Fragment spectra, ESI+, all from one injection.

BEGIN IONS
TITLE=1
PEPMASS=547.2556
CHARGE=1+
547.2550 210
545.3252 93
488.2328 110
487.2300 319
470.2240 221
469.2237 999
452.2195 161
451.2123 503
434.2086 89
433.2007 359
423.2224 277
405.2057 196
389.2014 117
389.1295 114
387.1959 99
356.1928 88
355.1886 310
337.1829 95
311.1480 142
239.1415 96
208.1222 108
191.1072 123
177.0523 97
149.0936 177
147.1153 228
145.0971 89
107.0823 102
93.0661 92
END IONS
The ion is C29H39O10+. (p = 0.99). It comes off at 3.7 min.
Peak assignments: 147.1153 C11H15+ | 191.1072 C12H15O2+ | 239.1415 C17H19O+ | 311.1480 C16H23O6+ | 337.1829 C15H29O8+ | 355.1886 C22H27O4+ | 387.1959 C26H27O3+ | 405.2057 C26H29O4+ | 433.2007 C27H29O5+ | 451.2123 C27H31O6+ (loss of C2H8O4) | 452.2195 C27H32O6+• | 469.2237 C27H33O7+ (loss of C2H6O3) | 487.2300 C27H35O8+ (loss of C2H4O2) | 547.2550 C29H39O10+ (precursor)

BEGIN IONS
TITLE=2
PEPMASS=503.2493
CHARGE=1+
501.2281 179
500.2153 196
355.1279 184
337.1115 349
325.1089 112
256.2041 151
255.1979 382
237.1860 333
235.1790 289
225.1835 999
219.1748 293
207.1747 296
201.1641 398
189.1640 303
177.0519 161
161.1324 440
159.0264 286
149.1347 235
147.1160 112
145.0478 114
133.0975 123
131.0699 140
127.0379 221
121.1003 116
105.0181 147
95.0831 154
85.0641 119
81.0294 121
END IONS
The ion is C24H39O11+. (p = 0.91). It comes off at 3.1 min.
Peak assignments: 85.0641 C5H9O+ | 105.0181 C3H5O4+ | 121.1003 C9H13+ | 127.0379 C6H7O3+ | 131.0699 C6H11O3+ | 147.1160 C11H15+ | 161.1324 C12H17+ | 189.1640 C14H21+ | 201.1641 C15H21+ | 207.1747 C14H23O+ | 219.1748 C15H23O+ | 225.1835 C14H25O2+ | 337.1115 C13H21O10+

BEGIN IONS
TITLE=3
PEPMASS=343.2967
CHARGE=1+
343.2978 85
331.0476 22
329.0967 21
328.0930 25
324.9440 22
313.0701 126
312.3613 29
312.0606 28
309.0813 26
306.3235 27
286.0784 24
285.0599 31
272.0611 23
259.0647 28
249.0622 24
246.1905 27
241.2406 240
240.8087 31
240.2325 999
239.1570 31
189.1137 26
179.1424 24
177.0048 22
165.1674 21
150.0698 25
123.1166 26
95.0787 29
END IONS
The ion is C19H39N2O3+. Likely class: Carboxylic acids and derivatives. (p = 0.93). It comes off at 5.2 min.
Peak assignments: 240.2325 C15H30NO+ | 343.2978 C19H39N2O3+ (precursor)

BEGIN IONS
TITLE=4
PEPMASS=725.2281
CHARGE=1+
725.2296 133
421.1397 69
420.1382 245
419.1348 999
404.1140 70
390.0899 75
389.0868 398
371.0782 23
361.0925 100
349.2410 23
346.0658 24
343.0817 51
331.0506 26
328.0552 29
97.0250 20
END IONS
C33H41O18+; most likely C33H40O18 as [M+H]+. No structure assigned. Likely class: Flavonoids. (p = 0.97). It comes off at 4.1 min.
Ranked candidates for C33H40O18 [M+H]+: Natsudaidain 3-(4-O-3-hydroxy-3-methylglutaroylglucoside), COc1ccc(-c2oc3c(OC)c(OC)c(OC)c(OC)c3c(=O)c2OC2OC(CO)C(OC(=O)CC(C)(O)CC(=O)O)C(O)C2O)cc1OC: 43% | COc1ccc(-c2oc3c(OC)c(OC)c(OC)c(OC)c3c(=O)c2OC2OC(COC(=O)CC(C)(O)CC(=O)O)C(O)C(O)C2O)cc1OC: 36% | something else: 21%
Peak assignments: 343.0817 C18H15O7+ | 361.0925 C18H17O8+ | 389.0868 C19H17O9+ | 419.1348 C21H23O9+ | 725.2296 C33H41O18+ (precursor)

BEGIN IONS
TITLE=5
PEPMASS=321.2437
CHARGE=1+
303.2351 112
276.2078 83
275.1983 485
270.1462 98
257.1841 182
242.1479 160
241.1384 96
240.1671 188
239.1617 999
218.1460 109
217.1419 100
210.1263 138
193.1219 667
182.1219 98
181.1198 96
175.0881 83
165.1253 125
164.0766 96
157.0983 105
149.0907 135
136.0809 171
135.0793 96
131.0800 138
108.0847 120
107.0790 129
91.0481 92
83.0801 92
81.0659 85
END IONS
C20H33O3+; most likely C20H32O3 as [M+H]+. No structure assigned. (p = 0.90). It comes off at 5.6 min.
Peak assignments: 135.0793 C9H11O+ | 193.1219 C12H17O2+ | 239.1617 C14H23O3+ (loss of C6H10) | 275.1983 C18H27O2+ (loss of C2H6O)

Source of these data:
Species: Citrus sinensis
Acquired on: maXis 4G
Study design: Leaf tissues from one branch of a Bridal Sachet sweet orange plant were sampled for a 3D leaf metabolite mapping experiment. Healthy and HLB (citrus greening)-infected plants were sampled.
Material: leaf
Extract: ethanol (100%)
Title: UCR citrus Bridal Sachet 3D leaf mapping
Keywords: citrus, orange, HLB, greening, leaf
